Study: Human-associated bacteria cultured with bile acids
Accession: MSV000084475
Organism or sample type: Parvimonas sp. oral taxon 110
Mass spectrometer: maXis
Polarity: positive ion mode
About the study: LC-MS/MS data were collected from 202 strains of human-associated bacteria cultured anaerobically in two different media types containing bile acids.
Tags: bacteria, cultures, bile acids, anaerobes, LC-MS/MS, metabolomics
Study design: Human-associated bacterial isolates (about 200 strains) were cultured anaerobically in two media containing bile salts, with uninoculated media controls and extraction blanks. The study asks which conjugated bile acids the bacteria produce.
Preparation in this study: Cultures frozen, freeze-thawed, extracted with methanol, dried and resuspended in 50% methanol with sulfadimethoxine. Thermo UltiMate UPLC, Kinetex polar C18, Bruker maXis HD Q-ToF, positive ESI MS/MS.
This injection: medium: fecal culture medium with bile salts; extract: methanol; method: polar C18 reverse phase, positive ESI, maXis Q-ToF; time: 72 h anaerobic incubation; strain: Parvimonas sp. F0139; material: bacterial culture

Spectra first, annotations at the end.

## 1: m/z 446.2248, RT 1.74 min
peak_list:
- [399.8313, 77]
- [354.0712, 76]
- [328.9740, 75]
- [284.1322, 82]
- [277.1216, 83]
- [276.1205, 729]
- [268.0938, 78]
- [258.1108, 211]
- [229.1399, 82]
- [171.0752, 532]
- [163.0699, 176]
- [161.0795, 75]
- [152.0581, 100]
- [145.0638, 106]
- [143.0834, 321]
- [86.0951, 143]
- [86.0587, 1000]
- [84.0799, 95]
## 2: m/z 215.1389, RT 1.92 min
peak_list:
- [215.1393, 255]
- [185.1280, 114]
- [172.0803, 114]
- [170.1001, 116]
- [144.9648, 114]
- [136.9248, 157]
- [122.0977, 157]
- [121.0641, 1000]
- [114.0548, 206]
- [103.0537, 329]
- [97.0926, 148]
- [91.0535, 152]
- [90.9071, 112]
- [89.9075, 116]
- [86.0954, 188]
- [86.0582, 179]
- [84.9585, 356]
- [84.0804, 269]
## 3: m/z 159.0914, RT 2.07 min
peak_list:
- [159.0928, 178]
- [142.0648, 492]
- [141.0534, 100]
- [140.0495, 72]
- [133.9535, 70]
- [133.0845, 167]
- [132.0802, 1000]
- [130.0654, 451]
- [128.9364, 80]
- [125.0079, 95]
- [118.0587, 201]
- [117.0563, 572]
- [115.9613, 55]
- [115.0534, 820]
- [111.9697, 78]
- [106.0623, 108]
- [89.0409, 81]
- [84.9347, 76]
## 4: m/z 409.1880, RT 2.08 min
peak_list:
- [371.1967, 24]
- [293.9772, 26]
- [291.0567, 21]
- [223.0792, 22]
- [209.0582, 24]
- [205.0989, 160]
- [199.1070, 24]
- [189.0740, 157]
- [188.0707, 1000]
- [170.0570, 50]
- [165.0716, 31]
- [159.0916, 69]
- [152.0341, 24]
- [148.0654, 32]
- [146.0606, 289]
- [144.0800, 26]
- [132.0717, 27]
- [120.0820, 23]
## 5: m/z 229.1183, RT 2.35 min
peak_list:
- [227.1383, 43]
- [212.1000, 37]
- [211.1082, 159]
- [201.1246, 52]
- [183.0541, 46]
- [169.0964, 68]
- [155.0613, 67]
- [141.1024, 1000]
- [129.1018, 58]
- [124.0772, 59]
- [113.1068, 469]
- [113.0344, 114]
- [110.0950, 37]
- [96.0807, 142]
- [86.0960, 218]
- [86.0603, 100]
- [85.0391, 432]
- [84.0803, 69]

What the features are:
1 (446.2248): C18H32N5O8+; most likely C18H31N5O8 as [M+H]+. No structure assigned.
Chance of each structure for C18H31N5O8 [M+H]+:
CC(C)CC(NC(=O)CN)C(=O)N1CC(O)CC1C(=O)NCC(=O)NC(CO)C(=O)O (in silico) (7%)
CCC(C)C(NC(=O)CN)C(=O)N1CC(O)CC1C(=O)NCC(=O)NC(CO)C(=O)O (in silico) (4%)
not listed (89%)
Annotated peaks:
84.0799 C5H10N+
145.0638 C10H9O+
171.0752 C7H11N2O3+
258.1108 C15H16NO3+
2 (215.1389): Composition C10H19N2O3+; not identified further.
Annotated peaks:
84.0804 C5H10N+
86.0954 C5H12N+
91.0535 C7H7+
103.0537 C8H7+
114.0548 C5H8NO2+
121.0641 C8H9O+
185.1280 C9H17N2O2+
215.1393 precursor
3 (159.0914): C10H11N2+; most likely C10H10N2 as [M+H]+. No structure assigned. Class: Indoles and derivatives. Estimated probability 0.92.
Chance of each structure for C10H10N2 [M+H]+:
1,2,3,4-tetrahydropyrrolo[2,3-b]indole, c1ccc2c3c([nH]c2c1)NCC3 (39%)
3-(aziridin-2-yl)-1H-indole, c1ccc2c(C3CN3)c[nH]c2c1 (10%)
2-(1H-indol-3-yl)ethanimine, N=CCc1c[nH]c2ccccc12 (6%)
not listed (45%)
Annotated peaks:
115.0534 C9H7+
117.0563 C8H7N+•
130.0654 C9H8N+
132.0802 C9H10N+
142.0648 C10H8N+
159.0928 precursor
4 (409.1880): Composition C22H25N4O4+; not identified further. Class: Indoles and derivatives.
Chance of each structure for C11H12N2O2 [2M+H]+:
Tryptophan, NC(Cc1c[nH]c2ccccc12)C(=O)O (30%)
not listed (70%)
Annotated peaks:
146.0606 C9H8NO+
159.0916 C10H11N2+
188.0707 C11H10NO2+
5 (229.1183): C10H17N2O4+; most likely C10H16N2O4 as [M+H]+. No structure assigned. Class: Carboxylic acids and derivatives. Estimated probability 0.94.
Chance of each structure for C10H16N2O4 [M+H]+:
2-(5-butan-2-yl-3,6-dioxopiperazin-2-yl)acetic acid, CCC(C)C1NC(=O)C(CC(=O)O)NC1=O (in silico) (10%)
CC(C)CC1NC(=O)C(CC(=O)O)NC1=O (9%)
not listed (81%)
Annotated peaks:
84.0803 C5H10N+
85.0391 C3H5N2O+
86.0603 C4H8NO+
86.0960 C5H12N+
96.0807 C6H10N+
113.0344 C4H5N2O2+
113.1068 C6H13N2+
129.1018 C6H13N2O+
141.1024 C7H13N2O+
169.0964 C8H13N2O2+
211.1082 C10H15N2O3+
